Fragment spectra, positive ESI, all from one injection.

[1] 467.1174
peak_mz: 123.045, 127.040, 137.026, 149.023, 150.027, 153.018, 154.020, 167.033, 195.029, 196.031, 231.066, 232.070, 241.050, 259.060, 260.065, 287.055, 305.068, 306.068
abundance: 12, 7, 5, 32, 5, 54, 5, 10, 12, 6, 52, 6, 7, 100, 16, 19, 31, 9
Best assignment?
Taxifolin 7-glucoside, O=C1c2c(O)cc(OC3OC(CO)C(O)C(O)C3O)cc2OC(c2ccc(O)c(O)c2)C1O or a close isomer (C21H22O12, [M+H]+). Class: Flavonoids. Confidence 0.95. Retention time: 1.9 min.
Structure candidates for C21H22O12 [M+H]+, most likely first: Taxifolin 7-glucoside, O=C1c2c(O)cc(OC3OC(CO)C(O)C(O)C3O)cc2OC(c2ccc(O)c(O)c2)C1O 0.08; Taxifolin-3-glucoside, O=C1c2c(O)cc(O)cc2OC(c2ccc(O)c(O)c2)C1OC1OC(CO)C(O)C(O)C1O 0.05; O=C1c2c(O)cc(O)cc2OC(c2ccc(O)c(OC3OC(CO)C(O)C(O)C3O)c2)C1O 0.04; something else 0.83
Peaks: 287.055 C15H11O6+; 259.060 C14H11O5+; 241.050 C14H9O4+; 231.066 C13H11O4+; 195.029 C9H7O5+; 153.018 C7H5O4+; 149.023 C8H5O3+; 127.040 C6H7O3+; 123.045 C7H7O2+

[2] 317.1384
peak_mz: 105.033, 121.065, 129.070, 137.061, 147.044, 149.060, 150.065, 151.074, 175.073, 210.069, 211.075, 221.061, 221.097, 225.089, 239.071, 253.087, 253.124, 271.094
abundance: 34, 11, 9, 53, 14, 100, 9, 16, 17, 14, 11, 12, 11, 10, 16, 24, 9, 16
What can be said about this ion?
Ion C18H21O5+, likely [M+H]+ of C18H20O5; structure open. Confidence 0.97. Retention time: 3.5 min.
Peaks: 253.124 C17H17O2+; 253.087 C16H13O3+; 239.071 C15H11O3+; 221.097 C16H13O+; 210.069 C14H10O2+•; 149.060 C9H9O2+; 147.044 C9H7O2+; 137.061 C8H9O2+; 129.070 C10H9+; 121.065 C8H9O+; 105.033 C7H5O+

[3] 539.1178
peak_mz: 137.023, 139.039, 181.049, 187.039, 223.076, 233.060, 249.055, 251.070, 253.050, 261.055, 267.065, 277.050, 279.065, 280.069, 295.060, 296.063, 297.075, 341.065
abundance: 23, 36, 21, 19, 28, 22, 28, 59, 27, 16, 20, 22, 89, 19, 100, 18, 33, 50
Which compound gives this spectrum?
Lithospermic acid, O=C(C=Cc1ccc(O)c2c1C(C(=O)O)C(c1ccc(O)c(O)c1)O2)OC(Cc1ccc(O)c(O)c1)C(=O)O or a close isomer (C27H22O12, [M+H]+). Confidence 0.92. Retention time: 3.7 min.
Structure candidates for C27H22O12 [M+H]+, most likely first: Lithospermic acid, O=C(C=Cc1ccc(O)c2c1C(C(=O)O)C(c1ccc(O)c(O)c1)O2)OC(Cc1ccc(O)c(O)c1)C(=O)O 0.19; O=C(O)C=Cc1ccc(O)c2c1C(C(=O)OC(Cc1ccc(O)c(O)c1)C(=O)O)C(c1ccc(O)c(O)c1)O2 0.11; O=C(O)C=Cc1ccc(O)c(O)c1C(=Cc1ccc(O)c(O)c1)C(=O)OC(Cc1ccc(O)c(O)c1)C(=O)O 0.03; something else 0.67
Peaks: 341.065 C18H13O7+; 295.060 C17H11O5+; 279.065 C17H11O4+; 277.050 C17H9O4+; 261.055 C17H9O3+; 253.050 C15H9O4+; 249.055 C16H9O3+; 233.060 C16H9O2+; 223.076 C15H11O2+; 187.039 C11H7O3+; 181.049 C9H9O4+; 139.039 C7H7O3+; 137.023 C7H5O3+

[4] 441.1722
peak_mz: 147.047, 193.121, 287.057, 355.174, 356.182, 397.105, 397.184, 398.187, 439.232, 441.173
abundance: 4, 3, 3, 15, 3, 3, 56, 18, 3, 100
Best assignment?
Ion C19H30NaO10+, likely [M+Na]+ of C19H30O10; structure open. Confidence 0.91. Retention time: 4.0 min.
Peaks: 441.173 precursor; 397.184 C18H30NaO8+; 355.174 C16H28NaO7+; 193.121 C10H18NaO2+

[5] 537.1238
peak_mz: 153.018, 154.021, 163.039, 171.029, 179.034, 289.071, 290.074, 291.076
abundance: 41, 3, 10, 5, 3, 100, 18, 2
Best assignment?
Ion formula C24H25O14+; adduct and structure open. Class: Flavonoids. Confidence 1.00. Retention time: 4.0 min.
Peaks: 289.071 C15H13O6+; 171.029 C7H7O5+; 163.039 C9H7O3+; 153.018 C7H5O4+

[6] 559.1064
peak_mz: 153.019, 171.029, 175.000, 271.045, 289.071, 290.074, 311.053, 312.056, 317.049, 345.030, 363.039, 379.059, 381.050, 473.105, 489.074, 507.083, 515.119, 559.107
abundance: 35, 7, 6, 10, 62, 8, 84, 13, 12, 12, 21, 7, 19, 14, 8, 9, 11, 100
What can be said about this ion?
Ion C24H24NaO14+, likely [M+Na]+ of C24H24O14; structure open. Class: Flavonoids. Confidence 0.93. Retention time: 4.0 min.
Structure candidates for C24H24O14 [M+Na]+, most likely first: O=C(O)CC(=O)OCC1OC(Oc2cc(O)c3c(c2)OC(c2ccc(O)c(O)c2)CC3=O)C(O)C(O)C1O 0.45; O=C(O)CC(=O)OCC1OC(Oc2ccc3c(c2O)OC(c2ccc(O)c(O)c2)CC3=O)C(O)C(O)C1O (in silico) 0.06; something else 0.49
Peaks: 559.107 precursor; 515.119 C23H24NaO12+; 317.049 C10H14NaO10+; 311.053 C15H12NaO6+; 289.071 C15H13O6+; 271.045 C11H11O8+; 175.000 C7H4NaO4+; 171.029 C7H7O5+; 153.019 C7H5O4+

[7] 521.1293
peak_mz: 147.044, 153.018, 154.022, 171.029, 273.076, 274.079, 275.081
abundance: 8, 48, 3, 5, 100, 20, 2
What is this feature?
Ion formula C24H25O13+; adduct and structure open. Class: Flavonoids. Confidence 1.00. Retention time: 4.3 min.
Peaks: 273.076 C15H13O5+; 171.029 C7H7O5+; 153.018 C7H5O4+; 147.044 C9H7O2+

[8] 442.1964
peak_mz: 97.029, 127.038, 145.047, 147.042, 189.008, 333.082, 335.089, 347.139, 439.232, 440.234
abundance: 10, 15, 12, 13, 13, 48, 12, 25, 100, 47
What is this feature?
Unknown. Retention time: 4.4 min.

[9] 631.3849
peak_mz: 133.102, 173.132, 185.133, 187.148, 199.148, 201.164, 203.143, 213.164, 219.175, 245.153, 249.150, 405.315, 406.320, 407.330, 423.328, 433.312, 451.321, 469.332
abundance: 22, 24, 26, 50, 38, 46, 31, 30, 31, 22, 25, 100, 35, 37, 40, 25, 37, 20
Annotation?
Ion formula C36H55O9+; adduct and structure open. Confidence 0.97. Retention time: 4.4 min.
Peaks: 469.332 C30H45O4+; 451.321 C30H43O3+; 433.312 C30H41O2+; 423.328 C29H43O2+; 407.330 C29H43O+; 405.315 C29H41O+; 245.153 C16H21O2+; 219.175 C15H23O+; 213.164 C16H21+; 203.143 C14H19O+; 201.164 C15H21+; 199.148 C15H19+; 187.148 C14H19+; 185.133 C14H17+; 173.132 C13H17+; 133.102 C10H13+

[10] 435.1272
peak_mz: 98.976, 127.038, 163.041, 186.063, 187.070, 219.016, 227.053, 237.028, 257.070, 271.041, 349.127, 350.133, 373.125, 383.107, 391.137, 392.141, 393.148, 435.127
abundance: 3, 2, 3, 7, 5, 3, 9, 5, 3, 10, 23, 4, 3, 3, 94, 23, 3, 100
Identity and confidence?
Ion C19H24NaO10+, likely [M+Na]+ of C19H24O10; structure open. Confidence 0.99. Retention time: 4.5 min.
Structure candidates for C19H24O10 [M+Na]+, most likely first: C=CCc1ccc(OC2OC(COC(=O)CC(=O)O)C(O)C(O)C2O)c(OC)c1 0.34; something else 0.66
Peaks: 435.127 precursor; 391.137 C18H24NaO8+; 349.127 C16H22NaO7+; 227.053 C8H12NaO6+

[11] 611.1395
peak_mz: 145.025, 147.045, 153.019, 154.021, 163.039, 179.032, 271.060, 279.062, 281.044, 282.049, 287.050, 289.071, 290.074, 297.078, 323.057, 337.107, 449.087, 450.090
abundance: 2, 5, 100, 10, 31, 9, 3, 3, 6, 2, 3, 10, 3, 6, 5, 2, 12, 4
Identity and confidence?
Tentative composition C30H27O14+. Confidence 0.77. Retention time: 4.6 min.
Peaks: 449.087 C24H17O9+; 323.057 C18H11O6+; 297.078 C17H13O5+; 289.071 C15H13O6+; 163.039 C9H7O3+; 153.019 C7H5O4+; 147.045 C9H7O2+

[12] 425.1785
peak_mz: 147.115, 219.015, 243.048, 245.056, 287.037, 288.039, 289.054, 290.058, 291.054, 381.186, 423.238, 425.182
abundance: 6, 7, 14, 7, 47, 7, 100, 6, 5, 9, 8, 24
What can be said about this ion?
Ion C19H30NaO9+, likely [M+Na]+ of C19H30O9; structure open. Confidence 0.94. Retention time: 5.0 min.
Structure candidates for C19H30O9 [M+Na]+, most likely first: C=CC(C)(CCC=C(C)C)OC1OC(COC(=O)CC(=O)O)C(O)C(O)C1O 0.49; CC(C)=CCCC(C)=CCOC1OC(COC(=O)CC(=O)O)C(O)C(O)C1O 0.18; something else 0.33
Peaks: 425.182 precursor; 289.054 C9H14NaO9+; 287.037 C9H12NaO9+; 243.048 C8H12NaO7+

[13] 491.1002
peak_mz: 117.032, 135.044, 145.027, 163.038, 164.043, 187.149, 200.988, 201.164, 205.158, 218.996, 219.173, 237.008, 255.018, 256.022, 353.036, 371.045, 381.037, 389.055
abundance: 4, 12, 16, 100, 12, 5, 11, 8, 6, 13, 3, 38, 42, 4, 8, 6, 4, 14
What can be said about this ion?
No annotation. Retention time: 5.0 min.

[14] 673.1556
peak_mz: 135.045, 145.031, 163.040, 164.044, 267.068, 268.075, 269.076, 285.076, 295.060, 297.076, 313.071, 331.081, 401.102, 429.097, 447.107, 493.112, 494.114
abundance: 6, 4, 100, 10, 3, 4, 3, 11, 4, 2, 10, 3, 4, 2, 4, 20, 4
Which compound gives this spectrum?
Ion C35H29O14+, likely [M+H]+ of C35H28O14; structure open. Confidence 0.92. Retention time: 5.2 min.
Structure candidates for C35H28O14 [M+H]+, most likely first: O=C(C=Cc1ccc(O)c(O)c1)OC(Cc1ccc(O)c2c1C(C(=O)OC=Cc1ccc(O)c(O)c1)C(c1ccc(O)c(O)c1)O2)C(=O)O (in silico) 0.11; something else 0.89
Peaks: 493.112 C26H21O10+; 447.107 C25H19O8+; 401.102 C24H17O6+; 313.071 C17H13O6+; 285.076 C16H13O5+; 163.040 C9H7O3+; 135.045 C8H7O2+

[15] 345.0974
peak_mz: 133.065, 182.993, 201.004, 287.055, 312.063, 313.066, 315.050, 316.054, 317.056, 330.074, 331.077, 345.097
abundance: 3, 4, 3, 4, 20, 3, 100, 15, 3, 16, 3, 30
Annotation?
Level 2: Nevadensin | C18H16O7 | [M+H]+ | COc1ccc(-c2cc(=O)c3c(O)c(OC)c(O)c(OC)c3o2)cc1. Retention time: 5.8 min.
Peaks: 345.097 precursor; 330.074 C17H14O7+•; 315.050 C16H11O7+; 312.063 C17H12O6+•; 287.055 C15H11O6+; 201.004 C7H5O7+; 133.065 C9H9O+

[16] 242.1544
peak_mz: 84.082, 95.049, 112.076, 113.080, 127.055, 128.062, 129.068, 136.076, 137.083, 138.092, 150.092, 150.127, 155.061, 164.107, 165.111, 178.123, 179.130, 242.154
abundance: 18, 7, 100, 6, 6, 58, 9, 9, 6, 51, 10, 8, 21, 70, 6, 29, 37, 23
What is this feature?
Ion formula C16H20NO+; adduct and structure open. Confidence 0.98. Retention time: 6.1 min.
Peaks: 242.154 precursor; 179.130 C11H17NO+•; 178.123 C11H16NO+; 164.107 C10H14NO+; 150.127 C10H16N+; 150.092 C9H12NO+; 138.092 C8H12NO+; 136.076 C8H10NO+; 128.062 C10H8+•; 127.055 C10H7+; 112.076 C6H10NO+; 95.049 C6H7O+; 84.082 C5H10N+

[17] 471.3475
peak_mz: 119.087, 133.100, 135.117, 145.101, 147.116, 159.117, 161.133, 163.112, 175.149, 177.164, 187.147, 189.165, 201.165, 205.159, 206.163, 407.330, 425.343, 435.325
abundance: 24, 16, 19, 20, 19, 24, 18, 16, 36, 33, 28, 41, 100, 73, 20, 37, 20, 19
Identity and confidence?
Ion formula C30H47O4+; adduct and structure open. Class: Prenol lipids. Confidence 1.00. Retention time: 6.3 min.
Structure candidates, most likely first: euscaphic acid, CC1CCC2(C(=O)O)CCC3(C)C(=CCC4C5(C)CC(O)C(O)C(C)(C)C5CCC43C)C2C1(C)O as [M+H-H2O]+ 0.30; Goreishic acid I, CC1=C2C3=CCC4C5(C)CC(O)C(O)C(C)(C)C5CCC4(C)C3(C)CCC2(C(=O)O)CCC1C as [M+H]+ 0.04; 3-Oxopomolic acid, CC1CCC2(C(=O)O)CCC3(C)C(=CCC4C5(C)CCC(=O)C(C)(C)C5CCC43C)C2C1(C)O as [M+H]+ 0.03; something else 0.63
Peaks: 425.343 C29H45O2+; 205.159 C14H21O+; 201.165 C15H21+; 189.165 C14H21+; 177.164 C13H21+; 175.149 C13H19+; 163.112 C11H15O+; 161.133 C12H17+; 159.117 C12H15+; 147.116 C11H15+; 145.101 C11H13+; 135.117 C10H15+

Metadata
Source given for the study: food metagenome
MS platform: maXis
Study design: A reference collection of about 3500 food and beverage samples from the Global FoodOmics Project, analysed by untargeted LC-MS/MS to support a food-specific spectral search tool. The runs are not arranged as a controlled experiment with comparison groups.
Material: food and beverage
Extract: ethanol
Method: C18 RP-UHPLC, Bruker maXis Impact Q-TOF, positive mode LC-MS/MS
Dataset: Global Foodomics dataset 3500
Keywords: food
